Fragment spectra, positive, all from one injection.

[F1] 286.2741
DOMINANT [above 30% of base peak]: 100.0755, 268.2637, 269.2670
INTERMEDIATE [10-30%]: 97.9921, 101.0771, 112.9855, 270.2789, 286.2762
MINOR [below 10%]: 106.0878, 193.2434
The ion is C17H36NO2+. Estimated probability 0.98. Elutes at 5.6 min.
Assigned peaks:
- 100.0755 = C5H10NO+
- 268.2637 = C17H34NO+ (H2O lost)
- 286.2762 = precursor

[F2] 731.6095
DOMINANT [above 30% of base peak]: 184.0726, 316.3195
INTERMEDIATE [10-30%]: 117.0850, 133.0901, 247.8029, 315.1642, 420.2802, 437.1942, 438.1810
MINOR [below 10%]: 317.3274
SM 36:1;O2, C41H83N2O6P, [M+H]+; sphingomyelin by its class-specific fragments. Elutes at 5.8 min.
Assigned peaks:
- 184.0726 = C5H15NO4P+
- 316.3195 = C19H42NO2+

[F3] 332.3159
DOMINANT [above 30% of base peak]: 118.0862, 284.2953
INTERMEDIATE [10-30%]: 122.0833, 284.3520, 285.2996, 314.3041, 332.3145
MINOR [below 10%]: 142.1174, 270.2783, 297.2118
The ion is C19H42NO3+. Estimated probability 0.93. Elutes at 6.0 min.
Assigned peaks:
- 118.0862 = C5H12NO2+
- 270.2783 = C17H36NO+ (C2H6O2 lost)
- 284.2953 = C18H38NO+ (CH4O2 lost)
- 314.3041 = C19H40NO2+ (H2O lost)
- 332.3145 = precursor

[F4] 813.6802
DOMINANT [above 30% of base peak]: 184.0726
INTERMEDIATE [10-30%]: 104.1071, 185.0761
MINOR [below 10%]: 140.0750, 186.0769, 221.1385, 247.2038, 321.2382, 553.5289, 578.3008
Lipid: SM 42:2;O2 (C47H93N2O6P, [M+H]+). Elutes at 6.3 min.
Assigned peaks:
- 104.1071 = C5H14NO+
- 184.0726 = C5H15NO4P+
- 247.2038 = C17H27O+
- 553.5289 = C34H69N2O3+

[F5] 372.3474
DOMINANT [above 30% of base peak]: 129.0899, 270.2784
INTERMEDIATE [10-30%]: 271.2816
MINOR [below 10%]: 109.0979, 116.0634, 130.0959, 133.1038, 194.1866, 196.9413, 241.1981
The ion is C22H46NO3+. Estimated probability 0.90. Elutes at 6.4 min.
Assigned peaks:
- 129.0899 = C7H13O2+
- 270.2784 = C17H36NO+

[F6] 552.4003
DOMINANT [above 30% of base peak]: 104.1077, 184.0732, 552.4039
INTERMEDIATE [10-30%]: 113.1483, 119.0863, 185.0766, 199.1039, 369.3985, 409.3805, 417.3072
lysophosphatidylcholine; LPC 20:0; C28H58NO7P; [M+H]+. Elutes at 7.7 min.
Assigned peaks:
- 104.1077 = C5H14NO+
- 119.0863 = C9H11+
- 184.0732 = C5H15NO4P+
- 552.4039 = precursor

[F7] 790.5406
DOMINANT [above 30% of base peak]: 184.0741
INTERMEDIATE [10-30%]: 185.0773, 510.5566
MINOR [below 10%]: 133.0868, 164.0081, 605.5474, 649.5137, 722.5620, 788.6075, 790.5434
The ion is C45H77NO8P+. Estimated probability 0.92. Elutes at 9.9 min.
Assigned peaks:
- 184.0741 = C5H15NO4P+
- 605.5474 = C39H73O4+
- 790.5434 = precursor

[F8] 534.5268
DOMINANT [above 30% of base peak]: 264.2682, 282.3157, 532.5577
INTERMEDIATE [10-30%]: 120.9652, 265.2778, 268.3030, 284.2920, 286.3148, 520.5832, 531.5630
Level 3: Cer 18:1;O2/17:0 | C35H69NO3 | [M+H-H2O]+. Elutes at 11.6 min.
Assigned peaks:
- 264.2682 = C18H34N+
- 282.3157 = C19H40N+

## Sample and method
Species named by the depositors: Pseudomonas aeruginosa group
Mass spectrometer: maXis
Study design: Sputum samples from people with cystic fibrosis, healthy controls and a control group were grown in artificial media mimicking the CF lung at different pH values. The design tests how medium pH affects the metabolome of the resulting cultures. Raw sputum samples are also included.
Sample: setting: pH 5; health: cystic fibrosis; material: sputum culture in artificial CF medium
Data set: WinCF pH Experiments
Repository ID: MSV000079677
